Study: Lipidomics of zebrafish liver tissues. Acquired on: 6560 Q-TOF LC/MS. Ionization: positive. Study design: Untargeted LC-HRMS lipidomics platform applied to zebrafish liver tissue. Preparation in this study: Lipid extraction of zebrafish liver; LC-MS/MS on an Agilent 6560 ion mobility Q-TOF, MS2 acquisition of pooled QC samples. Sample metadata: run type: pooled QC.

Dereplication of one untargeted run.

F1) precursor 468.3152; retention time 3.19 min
86.096,30% C5H12N+
89.060,6% C4H9O2+
104.108,55% C5H14NO+
133.088,3%
177.113,7% C8H17O4+
184.074,100% C5H15NO4P+
185.078,4%
258.108,12%
345.264,3%
387.130,7%
433.205,8%
450.297,9% C22H45NO6P+
Call: Ion formula C22H47NO7P+; adduct and structure open. Likely class: Glycerophospholipids.

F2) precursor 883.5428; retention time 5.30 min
81.069,2%
90.091,2%
107.085,6% C8H11+
119.088,6%
147.116,3%
175.114,3%
237.151,2%
265.256,7%
267.207,5% C13H32O3P+
268.213,2%
269.228,5% C20H29+
305.225,4%
339.291,22% C21H39O3+
340.289,6%
341.249,7% C23H33O2+
359.253,3%
418.026,3%
623.458,4% C40H64O3P+
623.504,100%
624.031,3%
624.511,17%
Call: Likely formula C47H79O13P ([M+H]+, ion C47H80O13P+). Likely class: Glycerophospholipids.

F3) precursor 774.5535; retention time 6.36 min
79.053,4%
81.068,5%
83.047,5%
86.095,11%
101.058,3%
107.083,5%
109.101,3%
121.103,10%
184.073,100% C5H15NO4P+
185.074,17%
186.078,24%
245.228,2%
355.073,3%
355.344,2%
385.273,50%
386.277,10%
390.277,24%
391.276,2%
430.087,5%
465.316,2%
504.110,4%
508.284,5% C27H43NO6P+
570.543,4%
633.524,6% C43H69O3+
716.516,4%
Call: Formula only (level 4): ion C45H77NO7P+; adduct uncertain.

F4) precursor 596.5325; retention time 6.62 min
67.054,30% C5H7+
69.069,38% C5H9+
95.086,9% C7H11+
97.100,31%
121.097,13%
153.122,12%
161.132,22% C12H17+
166.167,17%
175.147,14%
259.248,19%
263.240,6%
297.244,16% C18H33O3+
299.259,100% C18H35O3+
310.245,9%
311.256,21% C19H35O3+
313.277,15% C22H35N+•
325.274,11% C20H37O3+
328.294,25%
337.276,99%
339.257,19%
339.289,20% C21H39O3+
561.483,49% C36H65O4+
Call: Head-group and chain ions give diacylglycerol: DG 15:0_18:2, C36H66O5, [M+NH4]+.

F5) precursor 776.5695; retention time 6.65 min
60.082,7% C3H10N+
83.085,4%
85.099,3%
93.069,3%
104.107,4%
109.101,7% C8H13+
119.087,3%
132.101,3%
184.073,100% C5H15NO4P+
185.076,10%
186.078,8%
187.147,3%
213.162,5%
223.151,6%
307.300,3%
385.274,69% C25H37O3+
386.276,4%
392.293,17%
635.541,3%
636.540,3%
Call: Ion formula C45H79NO7P+; adduct and structure open. Likely class: Glycerophospholipids.

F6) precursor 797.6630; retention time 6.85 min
184.073,100% C5H15NO4P+
319.265,3%
656.567,12%
657.430,10%
657.591,6%
738.516,7%
738.551,4%
779.647,3%
Call: Ion formula C46H90N2O6P+; adduct and structure open. Likely class: Sphingolipids.

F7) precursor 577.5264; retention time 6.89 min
67.053,6%
69.069,6% C5H9+
71.085,12% C5H11+
72.089,4%
81.071,6% C6H9+
83.086,18% C6H11+
85.100,11%
95.085,13% C7H11+
97.103,6%
109.102,25% C8H13+
111.116,10% C8H15+
127.112,6% C8H15O+
135.115,4%
153.126,3%
239.235,6%
248.244,4%
265.251,5% C18H33O+
503.476,4%
577.518,100% precursor
Call: Ion formula probably C37H69O4+.

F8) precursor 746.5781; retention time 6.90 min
89.059,19%
106.032,9%
184.073,43% C5H15NO4P+
247.239,9%
357.074,8%
547.329,6%
604.550,6%
605.550,100% C39H73O4+
606.550,10%
649.514,3%
663.542,6%
746.568,7% precursor
Call: Ion formula C41H81NO8P+; adduct and structure open. Likely class: Glycerophospholipids.

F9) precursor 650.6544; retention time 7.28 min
250.249,13%
264.269,14% C18H34N+
267.289,4%
278.283,18% C19H36N+
367.325,11%
410.398,11% C26H52NO2+
415.030,10%
614.622,12% C42H80NO+
632.635,100% C42H82NO2+
633.639,32%
Call: Likely formula C42H83NO3 ([M+H]+, ion C42H84NO3+). Likely class: Sphingolipids.

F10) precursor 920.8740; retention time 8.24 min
81.071,31% C6H9+
121.102,54%
185.133,53% C14H17+
565.510,78%
575.498,100%
579.527,32%
591.505,27%
593.550,38% C38H73O4+
606.549,44%
607.559,32%
619.567,30% C40H75O4+
633.584,91% C41H77O4+
647.501,44%
647.607,34%
650.624,16%
677.969,41%
903.745,61%
920.871,17% precursor
Call: [M+NH4]+ of TG 55:1, C58H110O6 (rule-based lipid annotation).
